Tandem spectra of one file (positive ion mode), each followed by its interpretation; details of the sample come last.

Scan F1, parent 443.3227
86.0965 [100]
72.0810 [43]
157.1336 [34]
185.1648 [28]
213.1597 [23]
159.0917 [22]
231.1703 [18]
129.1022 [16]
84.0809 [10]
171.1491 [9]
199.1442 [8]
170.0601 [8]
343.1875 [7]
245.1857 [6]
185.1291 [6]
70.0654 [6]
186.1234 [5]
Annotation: Likely formula C22H42N4O5 ([M+H]+, ion C22H43N4O5+). Retention time: 190 s.
Fragment ions: m/z 70.0654 C4H8N+ | m/z 72.0810 C4H10N+ | m/z 84.0809 C5H10N+ | m/z 86.0965 C5H12N+ | m/z 129.1022 C6H13N2O+ | m/z 157.1336 C8H17N2O+ | m/z 159.0917 C10H11N2+ | m/z 170.0601 C11H8NO+ | m/z 171.1491 C9H19N2O+ | m/z 185.1291 C9H17N2O2+ | m/z 185.1648 C10H21N2O+ | m/z 186.1234 C8H16N3O2+ | m/z 199.1442 C10H19N2O2+ | m/z 213.1597 C11H21N2O2+ | m/z 231.1703 C11H23N2O3+ | m/z 245.1857 C12H25N2O3+ (C10H18N2O2 lost)

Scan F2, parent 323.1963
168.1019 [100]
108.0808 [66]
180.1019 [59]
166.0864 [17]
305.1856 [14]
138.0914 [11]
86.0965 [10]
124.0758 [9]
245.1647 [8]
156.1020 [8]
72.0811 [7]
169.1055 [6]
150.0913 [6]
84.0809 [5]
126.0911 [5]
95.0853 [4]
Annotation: Best ion formula, uncertain: C17H27N2O4+. Retention time: 203 s.
Fragment ions: m/z 72.0811 C4H10N+ | m/z 84.0809 C5H10N+ | m/z 86.0965 C5H12N+ | m/z 95.0853 C7H11+ | m/z 108.0808 C7H10N+ | m/z 124.0758 C7H10NO+ (C10H17NO3 lost) | m/z 126.0911 C7H12NO+ (C10H15NO3 lost) | m/z 138.0914 C8H12NO+ (C9H15NO3 lost) | m/z 150.0913 C9H12NO+ (C8H15NO3 lost) | m/z 156.1020 C8H14NO2+ (C9H13NO2 lost) | m/z 166.0864 C9H12NO2+ (C8H15NO2 lost) | m/z 168.1019 C9H14NO2+ (C8H13NO2 lost) | m/z 180.1019 C10H14NO2+ (C7H13NO2 lost) | m/z 245.1647 C15H21N2O+ (C2H6O3 lost) | m/z 305.1856 C17H25N2O3+ (H2O lost)

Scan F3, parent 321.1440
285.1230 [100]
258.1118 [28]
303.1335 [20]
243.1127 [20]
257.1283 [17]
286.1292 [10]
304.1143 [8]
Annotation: Likely formula C16H20N2O5 ([M+H]+, ion C16H21N2O5+). Retention time: 192 s.
Fragment ions: m/z 243.1127 C14H15N2O2+ (C2H6O3 lost) | m/z 257.1283 C15H17N2O2+ (CH2O2 + H2O lost) | m/z 258.1118 C15H16NO3+ (CH5NO2 lost) | m/z 285.1230 C16H17N2O3+ (2 H2O lost) | m/z 303.1335 C16H19N2O4+ (H2O lost)

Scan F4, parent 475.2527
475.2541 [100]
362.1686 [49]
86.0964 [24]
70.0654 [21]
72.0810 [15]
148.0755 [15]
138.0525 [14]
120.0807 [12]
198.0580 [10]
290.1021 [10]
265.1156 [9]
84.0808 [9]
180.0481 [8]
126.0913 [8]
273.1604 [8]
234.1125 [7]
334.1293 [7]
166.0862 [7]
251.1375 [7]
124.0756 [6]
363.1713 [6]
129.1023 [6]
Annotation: Ion formula C22H36N4NaO6+; adduct and structure open. This ion alone may not settle the call. Retention time: 207 s.
Fragment ions: m/z 70.0654 C4H8N+ | m/z 72.0810 C4H10N+ | m/z 84.0808 C5H10N+ | m/z 86.0964 C5H12N+ | m/z 120.0807 C8H10N+ | m/z 124.0756 C7H10NO+ | m/z 126.0913 C7H12NO+ | m/z 129.1023 C6H13N2O+ | m/z 138.0525 C5H9NNaO2+ | m/z 148.0755 C9H10NO+ | m/z 166.0862 C9H12NO2+ | m/z 234.1125 C13H16NO3+ | m/z 251.1375 C11H20N2NaO3+ | m/z 265.1156 C11H18N2NaO4+ | m/z 290.1021 C15H16NO5+ (C7H20N3NaO lost) | m/z 334.1293 C17H20NO6+ (C5H16N3Na lost) | m/z 362.1686 C16H25N3NaO5+ (C6H11NO lost) | m/z 475.2541 C22H36N4NaO6+ precursor

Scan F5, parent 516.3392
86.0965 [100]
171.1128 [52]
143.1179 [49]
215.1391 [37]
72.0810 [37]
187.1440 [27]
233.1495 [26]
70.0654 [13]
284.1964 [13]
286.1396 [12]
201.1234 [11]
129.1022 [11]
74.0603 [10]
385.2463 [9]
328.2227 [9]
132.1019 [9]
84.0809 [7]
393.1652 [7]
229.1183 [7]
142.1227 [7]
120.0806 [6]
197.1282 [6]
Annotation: Likely formula C24H45N5O7 ([M+H]+, ion C24H46N5O7+). Class: Carboxylic acids and derivatives. Retention time: 190 s.
Fragment ions: m/z 70.0654 C4H8N+ | m/z 72.0810 C4H10N+ | m/z 74.0603 C3H8NO+ | m/z 84.0809 C5H10N+ | m/z 86.0965 C5H12N+ | m/z 120.0806 C8H10N+ | m/z 129.1022 C6H13N2O+ | m/z 132.1019 C6H14NO2+ | m/z 142.1227 C8H16NO+ | m/z 143.1179 C7H15N2O+ | m/z 171.1128 C8H15N2O2+ | m/z 187.1440 C9H19N2O2+ | m/z 197.1282 C10H17N2O2+ | m/z 201.1234 C9H17N2O3+ | m/z 215.1391 C10H19N2O3+ | m/z 229.1183 C10H17N2O4+ | m/z 233.1495 C10H21N2O4+ | m/z 284.1964 C14H26N3O3+ | m/z 286.1396 C12H20N3O5+ | m/z 328.2227 C16H30N3O4+ (C8H16N2O3 lost)

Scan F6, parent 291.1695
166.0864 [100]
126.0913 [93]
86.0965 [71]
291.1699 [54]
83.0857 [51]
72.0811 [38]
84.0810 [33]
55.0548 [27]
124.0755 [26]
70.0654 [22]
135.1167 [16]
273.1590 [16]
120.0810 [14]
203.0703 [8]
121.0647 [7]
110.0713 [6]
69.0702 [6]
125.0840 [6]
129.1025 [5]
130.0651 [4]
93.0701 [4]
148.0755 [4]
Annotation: Best ion formula, uncertain: C16H23N2O3+. Retention time: 196 s.
Fragment ions: m/z 55.0548 C4H7+ | m/z 69.0702 C5H9+ | m/z 70.0654 C4H8N+ | m/z 72.0811 C4H10N+ | m/z 83.0857 C6H11+ | m/z 84.0810 C5H10N+ | m/z 86.0965 C5H12N+ | m/z 93.0701 C7H9+ (C9H14N2O3 lost) | m/z 120.0810 C8H10N+ (C8H13NO3 lost) | m/z 121.0647 C8H9O+ (C8H14N2O2 lost) | m/z 124.0755 C7H10NO+ (C9H13NO2 lost) | m/z 126.0913 C7H12NO+ (C9H11NO2 lost) | m/z 129.1025 C6H13N2O+ (C10H10O2 lost) | m/z 130.0651 C9H8N+ (C7H15NO3 lost) | m/z 135.1167 C10H15+ (C6H8N2O3 lost) | m/z 148.0755 C9H10NO+ (C7H13NO2 lost) | m/z 166.0864 C9H12NO2+ (C7H11NO lost) | m/z 203.0703 C12H11O3+ (C4H12N2 lost) | m/z 273.1590 C16H21N2O2+ (H2O lost) | m/z 291.1699 C16H23N2O3+ precursor

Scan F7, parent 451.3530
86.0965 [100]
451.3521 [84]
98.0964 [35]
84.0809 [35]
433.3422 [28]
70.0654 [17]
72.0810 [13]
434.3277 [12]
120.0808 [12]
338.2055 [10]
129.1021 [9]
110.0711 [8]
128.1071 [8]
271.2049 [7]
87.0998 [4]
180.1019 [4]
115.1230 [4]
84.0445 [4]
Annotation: Best ion formula, uncertain: C26H47N2O4+. Retention time: 192 s.
Fragment ions: m/z 70.0654 C4H8N+ | m/z 72.0810 C4H10N+ | m/z 84.0445 C4H6NO+ | m/z 84.0809 C5H10N+ | m/z 86.0965 C5H12N+ | m/z 98.0964 C6H12N+ | m/z 115.1230 C6H15N2+ | m/z 120.0808 C8H10N+ | m/z 128.1071 C7H14NO+ | m/z 129.1021 C6H13N2O+ | m/z 180.1019 C10H14NO2+ | m/z 433.3422 C26H45N2O3+ (H2O lost) | m/z 434.3277 C26H44NO4+ (NH3 lost) | m/z 451.3521 C26H47N2O4+ precursor

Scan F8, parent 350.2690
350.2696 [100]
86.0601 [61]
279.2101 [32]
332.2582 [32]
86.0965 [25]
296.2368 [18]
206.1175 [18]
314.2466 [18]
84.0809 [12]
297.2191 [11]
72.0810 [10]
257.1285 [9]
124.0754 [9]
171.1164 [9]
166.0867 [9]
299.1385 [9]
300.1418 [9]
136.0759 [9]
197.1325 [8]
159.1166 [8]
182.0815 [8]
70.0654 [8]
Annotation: Likely formula C21H35NO3 ([M+H]+, ion C21H36NO3+). Retention time: 203 s.
Fragment ions: m/z 70.0654 C4H8N+ | m/z 72.0810 C4H10N+ | m/z 84.0809 C5H10N+ | m/z 86.0601 C4H8NO+ | m/z 86.0965 C5H12N+ | m/z 124.0754 C7H10NO+ | m/z 136.0759 C8H10NO+ | m/z 159.1166 C12H15+ (C9H21NO3 lost) | m/z 166.0867 C9H12NO2+ (C12H24O lost) | m/z 171.1164 C13H15+ (C8H21NO3 lost) | m/z 182.0815 C9H12NO3+ (C12H24 lost) | m/z 206.1175 C12H16NO2+ (C9H20O lost) | m/z 279.2101 C21H27+ (H9NO3 lost) | m/z 296.2368 C21H30N+ (3 H2O lost) | m/z 314.2466 C21H32NO+ (2 H2O lost) | m/z 332.2582 C21H34NO2+ (H2O lost) | m/z 350.2696 C21H36NO3+ precursor

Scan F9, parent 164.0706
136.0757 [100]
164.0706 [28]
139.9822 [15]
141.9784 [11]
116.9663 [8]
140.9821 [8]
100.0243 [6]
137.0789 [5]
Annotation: Ion formula C9H10NO2+; adduct and structure open. This ion alone may not settle the call. Retention time: 199 s.
Fragment ions: m/z 136.0757 C8H10NO+ (CO lost) | m/z 164.0706 C9H10NO2+ precursor

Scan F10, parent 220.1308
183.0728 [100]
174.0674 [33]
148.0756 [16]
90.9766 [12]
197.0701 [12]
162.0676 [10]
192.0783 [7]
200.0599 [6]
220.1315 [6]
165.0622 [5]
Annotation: Unknown. Retention time: 209 s.

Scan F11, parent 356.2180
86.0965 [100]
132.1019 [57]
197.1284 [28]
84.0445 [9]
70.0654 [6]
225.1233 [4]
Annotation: Ion formula C17H30N3O5+; adduct and structure open. Retention time: 197 s.
Fragment ions: m/z 70.0654 C4H8N+ | m/z 84.0445 C4H6NO+ | m/z 86.0965 C5H12N+ | m/z 132.1019 C6H14NO2+ | m/z 197.1284 C10H17N2O2+ (C7H13NO3 lost) | m/z 225.1233 C11H17N2O3+ (C6H13NO2 lost)

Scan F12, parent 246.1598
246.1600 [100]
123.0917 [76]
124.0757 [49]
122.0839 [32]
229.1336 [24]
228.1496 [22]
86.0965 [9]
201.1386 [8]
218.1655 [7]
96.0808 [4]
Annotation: Likely formula C14H19N3O ([M+H]+, ion C14H20N3O+). Retention time: 206 s.
Fragment ions: m/z 86.0965 C5H12N+ (C9H8N2O lost) | m/z 96.0808 C6H10N+ (C8H10N2O lost) | m/z 122.0839 C7H10N2+• | m/z 123.0917 C7H11N2+ (C7H9NO lost) | m/z 124.0757 C7H10NO+ (C7H10N2 lost) | m/z 201.1386 C13H17N2+ (CH3NO lost) | m/z 218.1655 C13H20N3+ (CO lost) | m/z 228.1496 C14H18N3+ (H2O lost) | m/z 229.1336 C14H17N2O+ (NH3 lost) | m/z 246.1600 C14H20N3O+ precursor

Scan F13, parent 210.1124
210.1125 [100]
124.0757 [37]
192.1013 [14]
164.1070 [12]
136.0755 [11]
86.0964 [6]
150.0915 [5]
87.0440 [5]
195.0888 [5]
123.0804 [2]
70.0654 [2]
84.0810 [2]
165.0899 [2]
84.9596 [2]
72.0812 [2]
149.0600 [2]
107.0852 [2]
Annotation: Likely formula C11H15NO3 ([M+H]+, ion C11H16NO3+). Retention time: 207 s.
Fragment ions: m/z 70.0654 C4H8N+ (C7H8O3 lost) | m/z 72.0812 C4H10N+ (C7H6O3 lost) | m/z 84.0810 C5H10N+ (C6H6O3 lost) | m/z 86.0964 C5H12N+ (C6H4O3 lost) | m/z 87.0440 C4H7O2+ (C7H9NO lost) | m/z 107.0852 C8H11+ (C3H5NO3 lost) | m/z 123.0804 C8H11O+ (C3H5NO2 lost) | m/z 124.0757 C7H10NO+ (C4H6O2 lost) | m/z 136.0755 C8H10NO+ (C3H6O2 lost) | m/z 149.0600 C9H9O2+ (C2H7NO lost) | m/z 150.0915 C9H12NO+ (C2H4O2 lost) | m/z 164.1070 C10H14NO+ (CH2O2 lost) | m/z 192.1013 C11H14NO2+ (H2O lost) | m/z 195.0888 C10H13NO3+• | m/z 210.1125 C11H16NO3+ precursor

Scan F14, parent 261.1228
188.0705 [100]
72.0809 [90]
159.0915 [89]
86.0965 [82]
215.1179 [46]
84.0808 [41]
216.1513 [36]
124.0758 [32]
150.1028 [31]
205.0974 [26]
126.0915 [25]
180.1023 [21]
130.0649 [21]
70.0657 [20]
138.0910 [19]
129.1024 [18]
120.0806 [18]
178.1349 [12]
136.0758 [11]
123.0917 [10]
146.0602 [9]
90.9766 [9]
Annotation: Likely formula C14H16N2O3 ([M+H]+, ion C14H17N2O3+). Retention time: 196 s.
Fragment ions: m/z 70.0657 C4H8N+ (C10H9NO3 lost) | m/z 72.0809 C4H10N+ (C10H7NO3 lost) | m/z 84.0808 C5H10N+ (C9H7NO3 lost) | m/z 86.0965 C5H12N+ (C9H5NO3 lost) | m/z 120.0806 C8H10N+ (C6H7NO3 lost) | m/z 123.0917 C7H11N2+ (C7H6O3 lost) | m/z 124.0758 C7H10NO+ (C7H7NO2 lost) | m/z 126.0915 C7H12NO+ (C7H5NO2 lost) | m/z 129.1024 C6H13N2O+ (C8H4O2 lost) | m/z 130.0649 C9H8N+ (C5H9NO3 lost) | m/z 136.0758 C8H10NO+ (C6H7NO2 lost) | m/z 138.0910 C8H12NO+ (C6H5NO2 lost) | m/z 146.0602 C9H8NO+ (C5H9NO2 lost) | m/z 159.0915 C10H11N2+ (C4H6O3 lost) | m/z 180.1023 C10H14NO2+ (C4H3NO lost) | m/z 188.0705 C11H10NO2+ (C3H7NO lost) | m/z 205.0974 C11H13N2O2+ (C3H4O lost) | m/z 215.1179 C13H15N2O+ (CH2O2 lost)
Structure candidates for C14H16N2O3 [M+H]+, most likely first: 3-(1H-indol-3-yl)-2-(propanoylamino)propanoic acid, CCC(=O)NC(Cc1c[nH]c2ccccc12)C(=O)O (in silico): 22% | N-acetyl-N-[2-(5-hydroxy-1H-indol-3-yl)ethyl]acetamide, CC(=O)N(CCc1c[nH]c2ccc(O)cc12)C(C)=O: 4% | none of these: 74%

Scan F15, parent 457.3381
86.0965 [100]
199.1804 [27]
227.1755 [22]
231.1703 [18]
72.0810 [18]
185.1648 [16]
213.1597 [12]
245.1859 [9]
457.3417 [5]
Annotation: Ion formula C23H45N4O5+; adduct and structure open. Retention time: 205 s.
Fragment ions: m/z 72.0810 C4H10N+ | m/z 86.0965 C5H12N+ | m/z 185.1648 C10H21N2O+ | m/z 199.1804 C11H23N2O+ | m/z 213.1597 C11H21N2O2+ | m/z 227.1755 C12H23N2O2+ | m/z 231.1703 C11H23N2O3+ | m/z 245.1859 C12H25N2O3+ | m/z 457.3417 C23H45N4O5+ precursor

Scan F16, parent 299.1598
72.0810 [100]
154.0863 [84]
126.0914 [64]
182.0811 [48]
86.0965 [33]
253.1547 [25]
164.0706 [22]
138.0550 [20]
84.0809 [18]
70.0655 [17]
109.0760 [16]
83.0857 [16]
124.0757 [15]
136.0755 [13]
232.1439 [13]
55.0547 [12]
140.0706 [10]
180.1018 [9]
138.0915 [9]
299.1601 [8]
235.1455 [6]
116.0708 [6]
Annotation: Likely formula C14H22N2O5 ([M+H]+, ion C14H23N2O5+). Retention time: 196 s.
Fragment ions: m/z 55.0547 C4H7+ | m/z 70.0655 C4H8N+ | m/z 72.0810 C4H10N+ | m/z 83.0857 C6H11+ | m/z 84.0809 C5H10N+ | m/z 86.0965 C5H12N+ | m/z 109.0760 C6H9N2+ (C8H14O5 lost) | m/z 116.0708 C5H10NO2+ (C9H13NO3 lost) | m/z 124.0757 C7H10NO+ (C7H13NO4 lost) | m/z 126.0914 C7H12NO+ (C7H11NO4 lost) | m/z 136.0755 C8H10NO+ (C6H13NO4 lost) | m/z 138.0550 C7H8NO2+ (C7H15NO3 lost) | m/z 138.0915 C8H12NO+ (C6H11NO4 lost) | m/z 140.0706 C7H10NO2+ (C7H13NO3 lost) | m/z 154.0863 C8H12NO2+ (C6H11NO3 lost) | m/z 164.0706 C9H10NO2+ (C5H13NO3 lost) | m/z 180.1018 C10H14NO2+ (C4H9NO3 lost) | m/z 182.0811 C9H12NO3+ (C5H11NO2 lost) | m/z 253.1547 C13H21N2O3+ (CH2O2 lost) | m/z 299.1601 C14H23N2O5+ precursor

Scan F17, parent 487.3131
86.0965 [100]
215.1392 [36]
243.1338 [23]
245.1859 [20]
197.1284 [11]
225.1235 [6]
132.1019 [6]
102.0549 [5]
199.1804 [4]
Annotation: Likely formula C23H42N4O7 ([M+H]+, ion C23H43N4O7+). Retention time: 201 s.
Fragment ions: m/z 86.0965 C5H12N+ | m/z 102.0549 C4H8NO2+ | m/z 132.1019 C6H14NO2+ | m/z 197.1284 C10H17N2O2+ | m/z 199.1804 C11H23N2O+ | m/z 215.1392 C10H19N2O3+ | m/z 225.1235 C11H17N2O3+ | m/z 243.1338 C11H19N2O4+ | m/z 245.1859 C12H25N2O3+

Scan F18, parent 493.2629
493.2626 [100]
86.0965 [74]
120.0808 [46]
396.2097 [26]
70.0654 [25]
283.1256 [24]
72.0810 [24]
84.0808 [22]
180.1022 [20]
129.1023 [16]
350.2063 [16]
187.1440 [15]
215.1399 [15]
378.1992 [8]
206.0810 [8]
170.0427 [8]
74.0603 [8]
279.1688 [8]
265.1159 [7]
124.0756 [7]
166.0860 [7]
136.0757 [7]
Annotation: Likely formula C22H38N4O7 ([M+Na]+, ion C22H38N4NaO7+). Retention time: 208 s.
Fragment ions: m/z 70.0654 C4H8N+ | m/z 72.0810 C4H10N+ | m/z 74.0603 C3H8NO+ | m/z 84.0808 C5H10N+ | m/z 86.0965 C5H12N+ | m/z 120.0808 C8H10N+ | m/z 124.0756 C7H10NO+ | m/z 129.1023 C6H13N2O+ | m/z 136.0757 C8H10NO+ | m/z 166.0860 C9H12NO2+ | m/z 170.0427 C5H9NNaO4+ | m/z 180.1022 C10H14NO2+ | m/z 187.1440 C9H19N2O2+ | m/z 206.0810 C11H12NO3+ | m/z 265.1159 C11H18N2NaO4+ | m/z 279.1688 C13H24N2NaO3+ | m/z 378.1992 C17H29N3NaO5+ (C5H9NO2 lost) | m/z 396.2097 C17H31N3NaO6+ (C5H7NO lost) | m/z 493.2626 C22H38N4NaO7+ precursor

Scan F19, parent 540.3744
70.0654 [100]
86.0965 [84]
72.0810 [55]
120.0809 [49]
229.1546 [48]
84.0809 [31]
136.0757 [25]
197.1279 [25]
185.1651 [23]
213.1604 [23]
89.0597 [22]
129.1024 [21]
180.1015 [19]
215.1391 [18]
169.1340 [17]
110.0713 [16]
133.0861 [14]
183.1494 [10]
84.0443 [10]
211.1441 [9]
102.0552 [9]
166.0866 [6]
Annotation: Likely formula C27H49N5O6 ([M+H]+, ion C27H50N5O6+). Retention time: 204 s.
Fragment ions: m/z 70.0654 C4H8N+ | m/z 72.0810 C4H10N+ | m/z 84.0443 C4H6NO+ | m/z 84.0809 C5H10N+ | m/z 86.0965 C5H12N+ | m/z 102.0552 C4H8NO2+ | m/z 110.0713 C5H8N3+ | m/z 120.0809 C8H10N+ | m/z 129.1024 C6H13N2O+ | m/z 136.0757 C8H10NO+ | m/z 166.0866 C9H12NO2+ | m/z 169.1340 C9H17N2O+ | m/z 180.1015 C10H14NO2+ | m/z 183.1494 C10H19N2O+ | m/z 185.1651 C10H21N2O+ | m/z 197.1279 C10H17N2O2+ | m/z 211.1441 C11H19N2O2+ | m/z 213.1604 C11H21N2O2+ | m/z 215.1391 C10H19N2O3+ | m/z 229.1546 C11H21N2O3+

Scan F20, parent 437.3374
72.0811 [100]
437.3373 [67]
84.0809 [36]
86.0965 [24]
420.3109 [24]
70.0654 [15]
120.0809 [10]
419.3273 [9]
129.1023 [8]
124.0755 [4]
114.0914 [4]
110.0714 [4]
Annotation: Likely formula C25H44N2O4 ([M+H]+, ion C25H45N2O4+). Retention time: 189 s.
Fragment ions: m/z 70.0654 C4H8N+ | m/z 72.0811 C4H10N+ | m/z 84.0809 C5H10N+ | m/z 86.0965 C5H12N+ | m/z 114.0914 C6H12NO+ | m/z 120.0809 C8H10N+ | m/z 124.0755 C7H10NO+ | m/z 129.1023 C6H13N2O+ | m/z 419.3273 C25H43N2O3+ (H2O lost) | m/z 420.3109 C25H42NO4+ (NH3 lost) | m/z 437.3373 C25H45N2O4+ precursor

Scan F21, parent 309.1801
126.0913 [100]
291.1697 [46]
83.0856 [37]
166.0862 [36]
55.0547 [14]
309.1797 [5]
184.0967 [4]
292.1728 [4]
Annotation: Best ion formula, uncertain: C16H25N2O4+. This ion alone may not settle the call. Retention time: 194 s.
Fragment ions: m/z 55.0547 C4H7+ | m/z 83.0856 C6H11+ | m/z 126.0913 C7H12NO+ (C9H13NO3 lost) | m/z 166.0862 C9H12NO2+ (C7H13NO2 lost) | m/z 184.0967 C9H14NO3+ (C7H11NO lost) | m/z 291.1697 C16H23N2O3+ (H2O lost) | m/z 309.1797 C16H25N2O4+ precursor

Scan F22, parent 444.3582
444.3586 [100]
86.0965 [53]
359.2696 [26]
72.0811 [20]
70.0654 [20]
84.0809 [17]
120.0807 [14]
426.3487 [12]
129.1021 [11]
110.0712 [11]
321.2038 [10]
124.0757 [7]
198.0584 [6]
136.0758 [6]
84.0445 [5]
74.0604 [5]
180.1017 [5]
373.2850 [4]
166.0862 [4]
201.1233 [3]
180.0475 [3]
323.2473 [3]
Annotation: Best ion formula, uncertain: C27H46N3O2+. Retention time: 198 s.
Fragment ions: m/z 70.0654 C4H8N+ | m/z 72.0811 C4H10N+ | m/z 74.0604 C3H8NO+ | m/z 84.0445 C4H6NO+ | m/z 84.0809 C5H10N+ | m/z 86.0965 C5H12N+ | m/z 110.0712 C5H8N3+ | m/z 120.0807 C8H10N+ | m/z 124.0757 C7H10NO+ | m/z 129.1021 C6H13N2O+ | m/z 136.0758 C8H10NO+ | m/z 166.0862 C9H12NO2+ | m/z 180.1017 C10H14NO2+ | m/z 359.2696 C22H35N2O2+ (C5H11N lost) | m/z 373.2850 C23H37N2O2+ (C4H9N lost) | m/z 426.3487 C27H44N3O+ (H2O lost) | m/z 444.3586 C27H46N3O2+ precursor

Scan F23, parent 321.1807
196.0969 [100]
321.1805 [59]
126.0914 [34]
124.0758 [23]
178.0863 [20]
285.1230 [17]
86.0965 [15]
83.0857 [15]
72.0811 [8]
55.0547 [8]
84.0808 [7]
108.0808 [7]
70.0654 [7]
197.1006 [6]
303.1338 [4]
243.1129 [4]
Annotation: Best ion formula, uncertain: C17H25N2O4+. Retention time: 189 s.
Fragment ions: m/z 55.0547 C4H7+ | m/z 70.0654 C4H8N+ | m/z 72.0811 C4H10N+ | m/z 83.0857 C6H11+ | m/z 84.0808 C5H10N+ | m/z 86.0965 C5H12N+ | m/z 108.0808 C7H10N+ | m/z 124.0758 C7H10NO+ (C10H15NO3 lost) | m/z 126.0914 C7H12NO+ (C10H13NO3 lost) | m/z 178.0863 C10H12NO2+ (C7H13NO2 lost) | m/z 196.0969 C10H14NO3+ (C7H11NO lost) | m/z 243.1129 C14H15N2O2+ (C3H10O2 lost) | m/z 321.1805 C17H25N2O4+ precursor

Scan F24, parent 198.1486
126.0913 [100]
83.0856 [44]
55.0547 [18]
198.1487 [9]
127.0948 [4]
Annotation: Best ion formula, uncertain: C11H20NO2+. Retention time: 208 s.
Fragment ions: m/z 55.0547 C4H7+ (C7H13NO2 lost) | m/z 83.0856 C6H11+ (C5H9NO2 lost) | m/z 126.0913 C7H12NO+ (C4H8O lost) | m/z 198.1487 C11H20NO2+ precursor

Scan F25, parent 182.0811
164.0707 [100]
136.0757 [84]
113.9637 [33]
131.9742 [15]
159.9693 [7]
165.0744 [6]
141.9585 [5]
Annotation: Likely formula C9H11NO3 ([M+H]+, ion C9H12NO3+). Retention time: 204 s.
Fragment ions: m/z 136.0757 C8H10NO+ (CH2O2 lost) | m/z 164.0707 C9H10NO2+ (H2O lost)

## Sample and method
Species: Homo sapiens
Mass spectrometer: Q Exactive
Preparation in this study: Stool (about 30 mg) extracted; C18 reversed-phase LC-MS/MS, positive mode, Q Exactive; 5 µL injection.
This injection: method: C18 reversed-phase, positive mode, Q Exactive; clinical group: inflammatory bowel disease; material: feces
Project: SEED - Hyperbaric
Tags: stool
